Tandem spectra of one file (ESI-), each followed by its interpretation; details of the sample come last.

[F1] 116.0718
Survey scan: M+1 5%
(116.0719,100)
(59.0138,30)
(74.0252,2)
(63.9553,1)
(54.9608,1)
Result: Composition C5H10NO2-; not identified further. RT 546 s. Energy setting: 40.
Peak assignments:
59.0138 C2H3O2- loss of C3H7N
74.0252 C2H4NO2- loss of C3H6
116.0719 C5H10NO2- precursor

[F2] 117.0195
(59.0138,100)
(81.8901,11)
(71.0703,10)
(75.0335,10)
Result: Composition C4H5O4-; not identified further. RT 542 s. Energy setting: 40.
Peak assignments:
59.0138 C2H3O2- loss of C2H2O2

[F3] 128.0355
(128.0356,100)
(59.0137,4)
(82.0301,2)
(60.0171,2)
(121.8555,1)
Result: Composition C5H6NO3-; not identified further. RT 560 s. Energy setting: 40.
Peak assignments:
59.0137 C2H3O2- loss of C3H3NO
82.0301 C4H4NO- loss of CH2O2
128.0356 C5H6NO3- precursor

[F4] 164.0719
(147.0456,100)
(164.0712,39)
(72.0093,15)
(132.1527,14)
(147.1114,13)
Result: C9H10NO2-; most likely C9H11NO2 as [M-H]-. No structure assigned. RT 542 s. Energy setting: 40.
Peak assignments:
72.0093 C2H2NO2- loss of C7H8
147.0456 C9H7O2- loss of NH3
164.0712 C9H10NO2- precursor
Chance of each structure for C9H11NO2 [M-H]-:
Phenylalanine, NC(Cc1ccccc1)C(=O)O, p=0.34
other, p=0.66

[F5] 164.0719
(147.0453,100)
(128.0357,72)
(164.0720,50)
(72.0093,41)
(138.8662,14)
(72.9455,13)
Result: C9H10NO2-; most likely C9H11NO2 as [M-H]-. No structure assigned. RT 531 s. Energy setting: 40.
Peak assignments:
72.0093 C2H2NO2- loss of C7H8
147.0453 C9H7O2- loss of NH3
164.0720 C9H10NO2- precursor
Chance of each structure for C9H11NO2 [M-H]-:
Phenylalanine, NC(Cc1ccccc1)C(=O)O, p=0.48
other, p=0.52

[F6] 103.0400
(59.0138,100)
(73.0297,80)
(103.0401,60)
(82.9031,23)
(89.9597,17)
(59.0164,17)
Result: Composition C4H7O3-; not identified further. RT 526 s. Energy setting: 40.
Peak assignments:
59.0138 C2H3O2- loss of C2H4O
73.0297 C3H5O2- loss of CH2O
103.0401 C4H7O3- precursor

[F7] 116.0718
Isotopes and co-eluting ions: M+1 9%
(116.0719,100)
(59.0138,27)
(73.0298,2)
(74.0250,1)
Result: Composition C5H10NO2-; not identified further. Class: Carboxylic acids and derivatives. RT 557 s. Energy setting: 40.
Peak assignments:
59.0138 C2H3O2- loss of C3H7N
73.0298 C3H5O2- loss of C2H5N
116.0719 C5H10NO2- precursor

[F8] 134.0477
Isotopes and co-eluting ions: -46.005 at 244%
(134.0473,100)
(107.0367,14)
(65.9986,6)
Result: Composition C5H4N5-; not identified further. RT 539 s. Energy setting: 40.
Peak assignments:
107.0367 C4H3N4- loss of HCN
134.0473 C5H4N5- precursor

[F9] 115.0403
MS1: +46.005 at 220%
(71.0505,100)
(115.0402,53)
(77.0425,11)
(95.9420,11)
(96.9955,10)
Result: C5H7O3-; most likely C5H8O3 as [M-H]-. No structure assigned. RT 533 s. Energy setting: 40.
Peak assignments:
71.0505 C4H7O- loss of CO2
115.0402 C5H7O3- precursor
Chance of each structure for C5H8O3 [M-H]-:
3-Oxopentanoic acid, CCC(=O)CC(=O)O, p=0.30
5-oxopentanoate, O=CCCCC(=O)O, p=0.09
alpha-Ketoisovaleric acid, CC(C)C(=O)C(=O)O, p=0.05
other, p=0.56

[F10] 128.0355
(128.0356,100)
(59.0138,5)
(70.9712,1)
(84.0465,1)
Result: Composition C5H6NO3-; not identified further. RT 549 s. Energy setting: 40.
Peak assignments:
59.0138 C2H3O2- loss of C3H3NO
84.0465 C4H6NO- loss of CO2
128.0356 C5H6NO3- precursor

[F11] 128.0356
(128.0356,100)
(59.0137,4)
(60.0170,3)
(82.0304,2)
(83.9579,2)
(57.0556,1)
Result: Composition C5H6NO3-; not identified further. RT 526 s. Energy setting: 40.
Peak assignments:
59.0137 C2H3O2- loss of C3H3NO
82.0304 C4H4NO- loss of CH2O2
128.0356 C5H6NO3- precursor

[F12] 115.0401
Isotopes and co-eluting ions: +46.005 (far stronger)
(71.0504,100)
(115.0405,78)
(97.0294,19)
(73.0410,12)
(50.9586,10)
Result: C5H7O3-; most likely C5H8O3 as [M-H]-. No structure assigned. RT 560 s. Energy setting: 40.
Peak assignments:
71.0504 C4H7O- loss of CO2
97.0294 C5H5O2- loss of H2O
115.0405 C5H7O3- precursor
Chance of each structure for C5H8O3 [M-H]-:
5-oxopentanoate, O=CCCCC(=O)O, p=0.12
4-hydroxypent-3-enoic acid, CC(O)=CCC(=O)O, p=0.05
other, p=0.83

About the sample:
Source: Mus musculus
Acquired on: Thermo Q Exactive Plus Orbitrap
Preparation in this study: BMDMs extracted with cold 80:20 methanol/water; HILIC XBridge Amide column, pH 9 ammonium acetate/hydroxide and acetonitrile gradient; Q Exactive, positive/negative polarity switching, data-dependent MS2.
Genotype: wild type
Time: 16 hours
Dose: 20 ng/mL
Material: bone marrow-derived macrophages
Treatment: IL-4
Project: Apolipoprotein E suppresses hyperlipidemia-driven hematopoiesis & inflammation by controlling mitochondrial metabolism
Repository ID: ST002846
